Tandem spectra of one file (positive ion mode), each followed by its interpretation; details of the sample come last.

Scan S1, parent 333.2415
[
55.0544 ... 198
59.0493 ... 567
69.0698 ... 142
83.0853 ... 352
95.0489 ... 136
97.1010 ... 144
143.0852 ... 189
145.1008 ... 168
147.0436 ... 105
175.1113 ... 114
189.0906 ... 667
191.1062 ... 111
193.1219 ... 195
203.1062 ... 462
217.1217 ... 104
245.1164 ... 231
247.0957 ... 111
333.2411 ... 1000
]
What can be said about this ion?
Composition C21H33O3+; not identified further. Estimated probability 1.00. Eluted at 4.9 min.
Fragment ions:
333.2411 precursor
217.1217 C14H17O2+
203.1062 C13H15O2+
193.1219 C12H17O2+
191.1062 C12H15O2+
189.0906 C12H13O2+
175.1113 C12H15O+
147.0436 C9H7O2+
145.1008 C11H13+
143.0852 C11H11+
97.1010 C7H13+
95.0489 C6H7O+
83.0853 C6H11+
69.0698 C5H9+
59.0493 C3H7O+
55.0544 C4H7+

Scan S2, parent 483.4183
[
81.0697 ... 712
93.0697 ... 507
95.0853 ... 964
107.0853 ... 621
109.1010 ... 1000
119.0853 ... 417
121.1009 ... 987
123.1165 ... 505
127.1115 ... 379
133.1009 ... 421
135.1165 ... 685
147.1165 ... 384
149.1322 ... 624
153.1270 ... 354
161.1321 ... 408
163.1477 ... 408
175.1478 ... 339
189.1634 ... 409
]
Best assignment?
Level 3: related to the [M+H-2H2O]+ ion of Protopanaxadiol, CC(C)=CCCC(C)(O)C1CCC2(C)C1C(O)CC1C3(C)CCC(O)C(C)(C)C3CCC12C, with +C3H6O (+58.0419 Da). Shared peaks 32, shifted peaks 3. Ion formula C33H55O2+. The link is tentative. Eluted at 4.9 min.
Fragment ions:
189.1634 C14H21+
175.1478 C13H19+
163.1477 C12H19+
161.1321 C12H17+
153.1270 C10H17O+
149.1322 C11H17+
147.1165 C11H15+
135.1165 C10H15+
133.1009 C10H13+
127.1115 C8H15O+
123.1165 C9H15+
119.0853 C9H11+
109.1010 C8H13+
107.0853 C8H11+
95.0853 C7H11+
93.0697 C7H9+
81.0697 C6H9+

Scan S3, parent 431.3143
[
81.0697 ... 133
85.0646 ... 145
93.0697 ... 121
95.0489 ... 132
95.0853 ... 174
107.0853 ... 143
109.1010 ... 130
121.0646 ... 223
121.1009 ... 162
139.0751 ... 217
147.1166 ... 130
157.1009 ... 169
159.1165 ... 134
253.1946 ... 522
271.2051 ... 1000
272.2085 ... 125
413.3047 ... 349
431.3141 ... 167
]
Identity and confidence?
Likely formula C27H42O4 ([M+H]+, ion C27H43O4+). Class: Steroids and steroid derivatives. Estimated probability 0.94. Eluted at 4.9 min.
Fragment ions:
431.3141 precursor
413.3047 C27H41O3+
271.2051 C19H27O+
253.1946 C19H25+
159.1165 C12H15+
157.1009 C12H13+
147.1166 C11H15+
139.0751 C8H11O2+
121.0646 C8H9O+
109.1010 C8H13+
107.0853 C8H11+
95.0853 C7H11+
95.0489 C6H7O+
93.0697 C7H9+
85.0646 C5H9O+
81.0697 C6H9+

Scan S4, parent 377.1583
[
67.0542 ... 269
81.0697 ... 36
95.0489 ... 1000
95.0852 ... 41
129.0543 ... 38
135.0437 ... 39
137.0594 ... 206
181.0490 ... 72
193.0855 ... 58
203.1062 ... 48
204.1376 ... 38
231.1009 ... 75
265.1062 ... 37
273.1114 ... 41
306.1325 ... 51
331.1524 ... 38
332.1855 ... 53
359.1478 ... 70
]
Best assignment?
Composition C20H25O7+; not identified further. Estimated probability 1.00. Eluted at 5.0 min.
Fragment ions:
359.1478 C20H23O6+
273.1114 C16H17O4+
231.1009 C14H15O3+
203.1062 C13H15O2+
193.0855 C11H13O3+
181.0490 C9H9O4+
137.0594 C8H9O2+
95.0852 C7H11+
95.0489 C6H7O+
67.0542 C5H7+

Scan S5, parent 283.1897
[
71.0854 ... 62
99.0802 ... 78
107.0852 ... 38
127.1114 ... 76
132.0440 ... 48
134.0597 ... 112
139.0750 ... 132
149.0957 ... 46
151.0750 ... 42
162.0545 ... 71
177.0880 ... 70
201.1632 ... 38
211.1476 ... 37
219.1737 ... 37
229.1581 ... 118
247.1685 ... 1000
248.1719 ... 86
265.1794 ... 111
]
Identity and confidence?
Composition C16H27O4+; not identified further. Estimated probability 0.99. Eluted at 5.0 min.
Fragment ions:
265.1794 C16H25O3+
247.1685 C16H23O2+
229.1581 C16H21O+
151.0750 C9H11O2+
149.0957 C10H13O+
139.0750 C8H11O2+
127.1114 C8H15O+
99.0802 C6H11O+
71.0854 C5H11+

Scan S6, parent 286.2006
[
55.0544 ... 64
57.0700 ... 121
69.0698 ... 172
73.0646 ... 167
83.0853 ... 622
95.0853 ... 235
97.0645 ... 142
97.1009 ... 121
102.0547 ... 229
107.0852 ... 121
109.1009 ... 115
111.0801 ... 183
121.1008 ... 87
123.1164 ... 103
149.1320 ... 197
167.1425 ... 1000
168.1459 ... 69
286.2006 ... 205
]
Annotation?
Composition C15H28NO4+; not identified further. Estimated probability 0.99. Eluted at 5.0 min.
Fragment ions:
286.2006 precursor
167.1425 C11H19O+
149.1320 C11H17+
123.1164 C9H15+
111.0801 C7H11O+
109.1009 C8H13+
107.0852 C8H11+
102.0547 C4H8NO2+
97.1009 C7H13+
97.0645 C6H9O+
95.0853 C7H11+
83.0853 C6H11+
73.0646 C4H9O+
69.0698 C5H9+
57.0700 C4H9+
55.0544 C4H7+

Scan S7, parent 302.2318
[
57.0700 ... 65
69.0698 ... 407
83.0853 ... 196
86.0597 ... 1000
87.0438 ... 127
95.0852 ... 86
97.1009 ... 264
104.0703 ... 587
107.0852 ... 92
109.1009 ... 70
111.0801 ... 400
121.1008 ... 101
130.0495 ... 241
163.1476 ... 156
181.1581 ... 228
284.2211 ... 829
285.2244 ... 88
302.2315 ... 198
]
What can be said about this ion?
Likely formula C16H31NO4 ([M+H]+, ion C16H32NO4+). Class: Carboxylic acids and derivatives. Estimated probability 0.98. Eluted at 5.0 min.
Fragment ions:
302.2315 precursor
284.2211 C16H30NO3+
181.1581 C12H21O+
163.1476 C12H19+
130.0495 C5H8NO3+
111.0801 C7H11O+
109.1009 C8H13+
107.0852 C8H11+
104.0703 C4H10NO2+
97.1009 C7H13+
95.0852 C7H11+
87.0438 C4H7O2+
86.0597 C4H8NO+
83.0853 C6H11+
69.0698 C5H9+
57.0700 C4H9+

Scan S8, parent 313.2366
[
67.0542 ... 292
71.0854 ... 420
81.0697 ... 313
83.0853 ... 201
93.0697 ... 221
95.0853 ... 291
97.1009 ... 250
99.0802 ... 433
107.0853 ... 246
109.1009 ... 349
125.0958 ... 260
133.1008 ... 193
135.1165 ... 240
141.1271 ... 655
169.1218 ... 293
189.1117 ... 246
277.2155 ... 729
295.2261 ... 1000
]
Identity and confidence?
Level 3: related to FA 18:2;O, with +O (+15.9949 Da). 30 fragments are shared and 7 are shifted. Formula C18H32O4, [M+H]+. The scaffold is a hypothesis. Eluted at 5.0 min.
Fragment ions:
295.2261 C18H31O3+
277.2155 C18H29O2+
169.1218 C10H17O2+
135.1165 C10H15+
133.1008 C10H13+
125.0958 C8H13O+
109.1009 C8H13+
107.0853 C8H11+
99.0802 C6H11O+
97.1009 C7H13+
95.0853 C7H11+
93.0697 C7H9+
83.0853 C6H11+
81.0697 C6H9+
71.0854 C5H11+
67.0542 C5H7+

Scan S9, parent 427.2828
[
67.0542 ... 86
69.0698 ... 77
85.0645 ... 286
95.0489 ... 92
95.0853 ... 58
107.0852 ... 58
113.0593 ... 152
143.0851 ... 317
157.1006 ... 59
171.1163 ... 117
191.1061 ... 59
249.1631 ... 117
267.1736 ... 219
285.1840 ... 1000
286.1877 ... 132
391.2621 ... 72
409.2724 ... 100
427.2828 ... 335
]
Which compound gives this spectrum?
Composition C27H39O4+; not identified further. Estimated probability 1.00. Eluted at 5.0 min.
Fragment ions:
427.2828 precursor
409.2724 C27H37O3+
391.2621 C27H35O2+
285.1840 C19H25O2+
267.1736 C19H23O+
249.1631 C19H21+
191.1061 C12H15O2+
171.1163 C13H15+
157.1006 C12H13+
143.0851 C11H11+
113.0593 C6H9O2+
107.0852 C8H11+
95.0853 C7H11+
95.0489 C6H7O+
85.0645 C5H9O+
69.0698 C5H9+
67.0542 C5H7+

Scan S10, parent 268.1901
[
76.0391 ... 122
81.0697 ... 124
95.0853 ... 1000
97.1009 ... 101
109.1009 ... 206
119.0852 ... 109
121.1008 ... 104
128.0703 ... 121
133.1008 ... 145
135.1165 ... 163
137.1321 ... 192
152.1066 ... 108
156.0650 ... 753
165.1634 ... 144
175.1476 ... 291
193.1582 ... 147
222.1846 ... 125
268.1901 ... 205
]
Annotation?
Likely formula C15H25NO3 ([M+H]+, ion C15H26NO3+). Estimated probability 0.81. Eluted at 5.1 min.
Fragment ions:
268.1901 precursor
222.1846 C14H24NO+
193.1582 C13H21O+
175.1476 C13H19+
165.1634 C12H21+
156.0650 C7H10NO3+
152.1066 C9H14NO+
137.1321 C10H17+
135.1165 C10H15+
133.1008 C10H13+
128.0703 C6H10NO2+
119.0852 C9H11+
109.1009 C8H13+
97.1009 C7H13+
95.0853 C7H11+
81.0697 C6H9+
76.0391 C2H6NO2+

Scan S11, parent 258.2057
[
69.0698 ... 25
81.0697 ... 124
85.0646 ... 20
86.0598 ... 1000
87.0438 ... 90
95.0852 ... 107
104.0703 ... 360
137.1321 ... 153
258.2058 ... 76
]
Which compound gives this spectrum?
Likely formula C14H27NO3 ([M+H]+, ion C14H28NO3+). Estimated probability 0.96. Eluted at 5.1 min.
Fragment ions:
258.2058 precursor
137.1321 C10H17+
104.0703 C4H10NO2+
95.0852 C7H11+
87.0438 C4H7O2+
86.0598 C4H8NO+
81.0697 C6H9+
Candidates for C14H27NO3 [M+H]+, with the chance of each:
GABA-C10:0, CCCCCCCCCC(=O)NCCCC(=O)O, p=0.20
not listed, p=0.80

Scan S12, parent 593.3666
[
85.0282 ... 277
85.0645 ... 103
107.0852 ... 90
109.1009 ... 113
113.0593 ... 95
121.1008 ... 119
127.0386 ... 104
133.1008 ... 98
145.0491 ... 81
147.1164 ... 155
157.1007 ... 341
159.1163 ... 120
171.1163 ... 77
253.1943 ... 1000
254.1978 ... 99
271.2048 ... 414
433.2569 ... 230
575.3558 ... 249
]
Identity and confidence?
Composition C33H53O9+; not identified further. Class: Steroids and steroid derivatives. Estimated probability 1.00. Eluted at 5.1 min.
Fragment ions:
575.3558 C33H51O8+
433.2569 C25H37O6+
271.2048 C19H27O+
253.1943 C19H25+
171.1163 C13H15+
159.1163 C12H15+
157.1007 C12H13+
147.1164 C11H15+
145.0491 C6H9O4+
133.1008 C10H13+
127.0386 C6H7O3+
113.0593 C6H9O2+
109.1009 C8H13+
107.0852 C8H11+
85.0645 C5H9O+
85.0282 C4H5O2+

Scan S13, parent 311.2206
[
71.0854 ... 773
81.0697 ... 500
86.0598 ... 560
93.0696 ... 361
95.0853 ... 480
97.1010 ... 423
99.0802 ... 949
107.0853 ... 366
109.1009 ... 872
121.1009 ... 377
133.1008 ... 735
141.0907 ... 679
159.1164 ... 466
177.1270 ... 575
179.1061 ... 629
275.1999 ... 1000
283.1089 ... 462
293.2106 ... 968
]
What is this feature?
Composition C18H31O4+; not identified further. Estimated probability 1.00. Eluted at 5.1 min.
Fragment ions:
293.2106 C18H29O3+
275.1999 C18H27O2+
179.1061 C11H15O2+
177.1270 C12H17O+
159.1164 C12H15+
141.0907 C8H13O2+
133.1008 C10H13+
109.1009 C8H13+
107.0853 C8H11+
99.0802 C6H11O+
97.1010 C7H13+
95.0853 C7H11+
93.0696 C7H9+
81.0697 C6H9+
71.0854 C5H11+

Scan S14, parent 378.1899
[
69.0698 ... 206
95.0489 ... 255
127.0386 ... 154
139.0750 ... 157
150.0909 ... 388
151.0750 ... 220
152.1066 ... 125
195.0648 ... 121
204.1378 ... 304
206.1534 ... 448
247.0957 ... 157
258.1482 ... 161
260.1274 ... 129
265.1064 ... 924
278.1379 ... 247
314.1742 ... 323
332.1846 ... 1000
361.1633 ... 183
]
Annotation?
Likely formula C20H27NO6 ([M+H]+, ion C20H28NO6+). Estimated probability 0.80. Eluted at 5.1 min.
Fragment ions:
361.1633 C20H25O6+
332.1846 C19H26NO4+
314.1742 C19H24NO3+
278.1379 C15H20NO4+
265.1064 C14H17O5+
260.1274 C15H18NO3+
258.1482 C16H20NO2+
247.0957 C14H15O4+
206.1534 C13H20NO+
204.1378 C13H18NO+
195.0648 C10H11O4+
152.1066 C9H14NO+
151.0750 C9H11O2+
150.0909 C9H12NO+
139.0750 C8H11O2+
127.0386 C6H7O3+
95.0489 C6H7O+
69.0698 C5H9+

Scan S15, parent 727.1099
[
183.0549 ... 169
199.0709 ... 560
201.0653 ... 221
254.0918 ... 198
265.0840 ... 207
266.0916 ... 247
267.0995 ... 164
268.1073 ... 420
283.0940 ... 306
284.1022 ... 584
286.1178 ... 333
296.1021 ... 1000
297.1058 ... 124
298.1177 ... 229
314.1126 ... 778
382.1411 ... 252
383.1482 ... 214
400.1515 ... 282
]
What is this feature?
No annotation. Eluted at 5.1 min.

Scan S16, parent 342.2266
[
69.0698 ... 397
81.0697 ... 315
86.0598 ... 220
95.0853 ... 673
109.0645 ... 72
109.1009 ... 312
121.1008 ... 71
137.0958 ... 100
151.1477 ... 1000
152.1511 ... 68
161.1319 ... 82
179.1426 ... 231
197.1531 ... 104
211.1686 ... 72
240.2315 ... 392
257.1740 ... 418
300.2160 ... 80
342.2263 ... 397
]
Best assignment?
Composition C18H32NO5+; not identified further. Estimated probability 0.93. Eluted at 5.1 min.
Fragment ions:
342.2263 precursor
300.2160 C16H30NO4+
257.1740 C14H25O4+
240.2315 C15H30NO+
211.1686 C13H23O2+
197.1531 C12H21O2+
179.1426 C12H19O+
161.1319 C12H17+
151.1477 C11H19+
137.0958 C9H13O+
109.1009 C8H13+
109.0645 C7H9O+
95.0853 C7H11+
86.0598 C4H8NO+
81.0697 C6H9+
69.0698 C5H9+

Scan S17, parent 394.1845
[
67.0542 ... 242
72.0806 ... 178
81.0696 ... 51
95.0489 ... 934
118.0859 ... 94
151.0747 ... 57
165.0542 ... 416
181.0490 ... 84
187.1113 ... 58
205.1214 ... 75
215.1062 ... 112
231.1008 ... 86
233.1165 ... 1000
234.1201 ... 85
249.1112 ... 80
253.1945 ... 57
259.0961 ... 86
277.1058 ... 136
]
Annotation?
Composition C20H28NO7+; not identified further. Class: Carboxylic acids and derivatives. Estimated probability 0.98. Eluted at 5.1 min.
Fragment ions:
277.1058 C15H17O5+
259.0961 C15H15O4+
253.1945 C19H25+
249.1112 C14H17O4+
233.1165 C14H17O3+
231.1008 C14H15O3+
215.1062 C14H15O2+
205.1214 C13H17O2+
187.1113 C13H15O+
181.0490 C9H9O4+
165.0542 C9H9O3+
151.0747 C9H11O2+
118.0859 C5H12NO2+
95.0489 C6H7O+
81.0696 C6H9+
72.0806 C4H10N+
67.0542 C5H7+

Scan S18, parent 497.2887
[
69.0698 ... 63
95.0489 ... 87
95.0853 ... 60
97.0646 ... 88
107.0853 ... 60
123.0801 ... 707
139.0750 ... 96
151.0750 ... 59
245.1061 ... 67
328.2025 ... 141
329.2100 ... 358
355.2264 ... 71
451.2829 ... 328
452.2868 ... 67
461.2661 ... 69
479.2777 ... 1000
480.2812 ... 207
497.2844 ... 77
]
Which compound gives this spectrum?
Composition C30H41O6+; not identified further. Estimated probability 1.00. Eluted at 5.1 min.
Fragment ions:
497.2844 precursor
479.2777 C30H39O5+
461.2661 C30H37O4+
451.2829 C29H39O4+
355.2264 C23H31O3+
329.2100 C21H29O3+
328.2025 C21H28O3+•
151.0750 C9H11O2+
139.0750 C8H11O2+
123.0801 C8H11O+
107.0853 C8H11+
97.0646 C6H9O+
95.0853 C7H11+
95.0489 C6H7O+
69.0698 C5H9+

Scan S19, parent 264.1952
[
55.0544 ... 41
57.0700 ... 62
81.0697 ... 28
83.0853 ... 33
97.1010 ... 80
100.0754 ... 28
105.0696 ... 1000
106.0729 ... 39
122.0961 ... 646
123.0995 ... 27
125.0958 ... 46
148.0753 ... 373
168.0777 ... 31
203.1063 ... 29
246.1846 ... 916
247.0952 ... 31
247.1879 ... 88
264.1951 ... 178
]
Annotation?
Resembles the [M+H]+ spectrum of 3-hydroxynonanoyl phenethylamine (CCCCCCC(O)CC(=O)NCCc1ccccc1, m/z 278.2115); the precursor differs by -CH2. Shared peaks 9, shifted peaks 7. That gives C16H25NO2 ([M+H]+). Reads as one CH2 fewer (demethylated form or lower homolog). Eluted at 5.1 min.
Fragment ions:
264.1951 precursor
246.1846 C16H24NO+
148.0753 C9H10NO+
125.0958 C8H13O+
122.0961 C8H12N+
105.0696 C8H9+
97.1010 C7H13+
83.0853 C6H11+
81.0697 C6H9+
57.0700 C4H9+
55.0544 C4H7+

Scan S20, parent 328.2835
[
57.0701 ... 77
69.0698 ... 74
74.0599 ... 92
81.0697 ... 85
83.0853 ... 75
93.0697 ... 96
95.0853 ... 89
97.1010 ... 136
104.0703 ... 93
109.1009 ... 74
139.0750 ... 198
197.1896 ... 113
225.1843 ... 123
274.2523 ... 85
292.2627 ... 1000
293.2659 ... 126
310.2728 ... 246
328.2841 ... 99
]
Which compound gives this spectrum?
Likely formula C19H37NO3 ([M+H]+, ion C19H38NO3+). Estimated probability 0.96. Eluted at 5.2 min.
Fragment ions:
328.2841 precursor
310.2728 C19H36NO2+
292.2627 C19H34NO+
274.2523 C19H32N+
225.1843 C14H25O2+
197.1896 C13H25O+
139.0750 C8H11O2+
109.1009 C8H13+
104.0703 C4H10NO2+
97.1010 C7H13+
95.0853 C7H11+
93.0697 C7H9+
83.0853 C6H11+
81.0697 C6H9+
74.0599 C3H8NO+
69.0698 C5H9+
57.0701 C4H9+

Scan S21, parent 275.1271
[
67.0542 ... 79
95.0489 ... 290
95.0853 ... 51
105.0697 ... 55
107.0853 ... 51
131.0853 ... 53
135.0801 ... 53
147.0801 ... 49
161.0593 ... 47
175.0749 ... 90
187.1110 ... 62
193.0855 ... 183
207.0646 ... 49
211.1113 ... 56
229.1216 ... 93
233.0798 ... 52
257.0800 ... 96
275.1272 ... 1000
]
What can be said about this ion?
Composition C16H19O4+; not identified further. Estimated probability 0.99. Eluted at 5.2 min.
Fragment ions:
275.1272 precursor
233.0798 C13H13O4+
229.1216 C15H17O2+
211.1113 C15H15O+
207.0646 C11H11O4+
193.0855 C11H13O3+
187.1110 C13H15O+
175.0749 C11H11O2+
161.0593 C10H9O2+
147.0801 C10H11O+
135.0801 C9H11O+
131.0853 C10H11+
107.0853 C8H11+
105.0697 C8H9+
95.0853 C7H11+
95.0489 C6H7O+
67.0542 C5H7+

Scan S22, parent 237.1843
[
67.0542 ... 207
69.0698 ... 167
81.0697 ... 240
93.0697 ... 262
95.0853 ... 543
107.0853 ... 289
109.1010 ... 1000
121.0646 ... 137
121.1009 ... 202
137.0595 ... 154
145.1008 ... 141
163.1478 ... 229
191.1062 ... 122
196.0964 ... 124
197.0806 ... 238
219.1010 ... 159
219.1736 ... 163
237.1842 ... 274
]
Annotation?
Composition C15H25O2+; not identified further. Estimated probability 1.00. Eluted at 5.2 min.
Fragment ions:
237.1842 precursor
219.1736 C15H23O+
163.1478 C12H19+
137.0595 C8H9O2+
121.0646 C8H9O+
109.1010 C8H13+
107.0853 C8H11+
95.0853 C7H11+
93.0697 C7H9+
81.0697 C6H9+
69.0698 C5H9+
67.0542 C5H7+

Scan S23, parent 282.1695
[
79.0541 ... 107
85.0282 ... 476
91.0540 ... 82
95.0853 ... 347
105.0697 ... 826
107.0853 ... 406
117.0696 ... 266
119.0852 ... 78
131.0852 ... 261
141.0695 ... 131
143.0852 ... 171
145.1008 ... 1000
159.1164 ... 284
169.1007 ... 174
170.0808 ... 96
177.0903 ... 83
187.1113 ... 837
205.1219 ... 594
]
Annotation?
Likely formula C15H20O4 ([M+NH4]+, ion C15H24NO4+). Estimated probability 0.99. Eluted at 5.2 min.
Fragment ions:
205.1219 C13H17O2+
187.1113 C13H15O+
177.0903 C11H13O2+
170.0808 C8H12NO3+
169.1007 C13H13+
159.1164 C12H15+
145.1008 C11H13+
143.0852 C11H11+
141.0695 C11H9+
131.0852 C10H11+
119.0852 C9H11+
117.0696 C9H9+
107.0853 C8H11+
105.0697 C8H9+
95.0853 C7H11+
91.0540 C7H7+
85.0282 C4H5O2+
79.0541 C6H7+

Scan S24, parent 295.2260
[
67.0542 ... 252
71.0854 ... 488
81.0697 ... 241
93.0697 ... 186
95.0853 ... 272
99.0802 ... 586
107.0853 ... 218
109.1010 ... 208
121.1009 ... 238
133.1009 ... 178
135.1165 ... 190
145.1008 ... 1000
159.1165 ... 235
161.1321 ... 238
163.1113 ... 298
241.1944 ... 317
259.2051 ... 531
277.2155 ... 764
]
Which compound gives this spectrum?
Composition C18H31O3+; not identified further. Estimated probability 1.00. Eluted at 5.2 min.
Fragment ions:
277.2155 C18H29O2+
259.2051 C18H27O+
241.1944 C18H25+
163.1113 C11H15O+
161.1321 C12H17+
159.1165 C12H15+
145.1008 C11H13+
135.1165 C10H15+
133.1009 C10H13+
109.1010 C8H13+
107.0853 C8H11+
99.0802 C6H11O+
95.0853 C7H11+
93.0697 C7H9+
81.0697 C6H9+
71.0854 C5H11+
67.0542 C5H7+

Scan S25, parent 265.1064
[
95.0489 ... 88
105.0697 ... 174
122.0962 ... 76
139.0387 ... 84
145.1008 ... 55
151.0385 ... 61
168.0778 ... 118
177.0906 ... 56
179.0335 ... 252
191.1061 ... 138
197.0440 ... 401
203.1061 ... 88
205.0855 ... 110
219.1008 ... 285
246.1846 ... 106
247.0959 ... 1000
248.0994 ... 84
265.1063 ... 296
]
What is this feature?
Composition C14H17O5+; not identified further. Estimated probability 1.00. Eluted at 5.2 min.
Fragment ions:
265.1063 precursor
247.0959 C14H15O4+
219.1008 C13H15O3+
205.0855 C12H13O3+
203.1061 C13H15O2+
197.0440 C9H9O5+
191.1061 C12H15O2+
179.0335 C9H7O4+
177.0906 C11H13O2+
168.0778 C9H12O3+•
151.0385 C8H7O3+
145.1008 C11H13+
139.0387 C7H7O3+
105.0697 C8H9+
95.0489 C6H7O+

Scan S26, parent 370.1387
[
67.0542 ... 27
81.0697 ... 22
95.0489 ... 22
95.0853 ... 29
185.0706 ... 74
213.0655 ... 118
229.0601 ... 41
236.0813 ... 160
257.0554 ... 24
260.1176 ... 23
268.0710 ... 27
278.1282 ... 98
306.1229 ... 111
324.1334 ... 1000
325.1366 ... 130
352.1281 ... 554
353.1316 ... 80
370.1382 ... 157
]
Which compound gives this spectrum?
Likely formula C19H19N3O5 ([M+H]+, ion C19H20N3O5+). Estimated probability 1.00. Eluted at 5.2 min.
Fragment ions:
370.1382 precursor
352.1281 C19H18N3O4+
324.1334 C18H18N3O3+
306.1229 C18H16N3O2+
278.1282 C17H16N3O+
236.0813 C14H10N3O+
229.0601 C12H9N2O3+
213.0655 C12H9N2O2+
185.0706 C11H9N2O+

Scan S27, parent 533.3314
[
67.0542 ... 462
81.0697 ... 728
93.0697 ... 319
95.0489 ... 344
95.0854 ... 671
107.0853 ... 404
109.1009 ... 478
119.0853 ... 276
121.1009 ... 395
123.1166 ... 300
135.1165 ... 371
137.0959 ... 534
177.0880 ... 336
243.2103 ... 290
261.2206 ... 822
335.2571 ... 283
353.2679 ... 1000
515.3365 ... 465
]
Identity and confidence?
Likely formula C27H48O10 ([M+H]+, ion C27H49O10+). Class: Fatty Acyls. Estimated probability 0.93. Eluted at 5.2 min.
Fragment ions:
353.2679 C21H37O4+
335.2571 C21H35O3+
261.2206 C18H29O+
243.2103 C18H27+
137.0959 C9H13O+
135.1165 C10H15+
123.1166 C9H15+
119.0853 C9H11+
109.1009 C8H13+
107.0853 C8H11+
95.0854 C7H11+
95.0489 C6H7O+
93.0697 C7H9+
81.0697 C6H9+
67.0542 C5H7+

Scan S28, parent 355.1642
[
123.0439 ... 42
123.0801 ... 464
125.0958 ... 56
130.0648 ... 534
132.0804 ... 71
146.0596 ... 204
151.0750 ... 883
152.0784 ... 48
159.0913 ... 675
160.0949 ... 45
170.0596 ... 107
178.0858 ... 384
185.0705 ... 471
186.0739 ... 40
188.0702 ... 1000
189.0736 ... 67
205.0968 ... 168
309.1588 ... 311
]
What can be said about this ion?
Composition C20H23N2O4+; not identified further. Class: Carboxylic acids and derivatives. Estimated probability 1.00. Eluted at 5.2 min.
Fragment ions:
309.1588 C19H21N2O2+
205.0968 C11H13N2O2+
188.0702 C11H10NO2+
185.0705 C11H9N2O+
178.0858 C10H12NO2+
170.0596 C11H8NO+
159.0913 C10H11N2+
151.0750 C9H11O2+
146.0596 C9H8NO+
132.0804 C9H10N+
130.0648 C9H8N+
125.0958 C8H13O+
123.0801 C8H11O+
123.0439 C7H7O2+

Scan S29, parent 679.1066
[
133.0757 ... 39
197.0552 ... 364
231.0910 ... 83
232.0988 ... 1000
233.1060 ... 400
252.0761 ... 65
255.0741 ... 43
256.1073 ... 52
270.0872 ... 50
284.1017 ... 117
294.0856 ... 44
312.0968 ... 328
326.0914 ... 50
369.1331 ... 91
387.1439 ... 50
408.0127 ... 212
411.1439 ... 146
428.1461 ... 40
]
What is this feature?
Unassigned. Eluted at 5.3 min.

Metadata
Organism or sample type: Alternaria
Mass spectrometer: Q Exactive
Study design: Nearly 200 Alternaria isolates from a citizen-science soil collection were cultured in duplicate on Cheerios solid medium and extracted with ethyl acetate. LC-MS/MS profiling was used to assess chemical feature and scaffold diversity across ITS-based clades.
Material: fungal culture extract
Extract: ethyl acetate
Time: 3 weeks
Method: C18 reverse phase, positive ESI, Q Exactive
Title: Chemical and Genetic Fungal Diversity
Keywords: LCMS, ALTERNARIA
MassIVE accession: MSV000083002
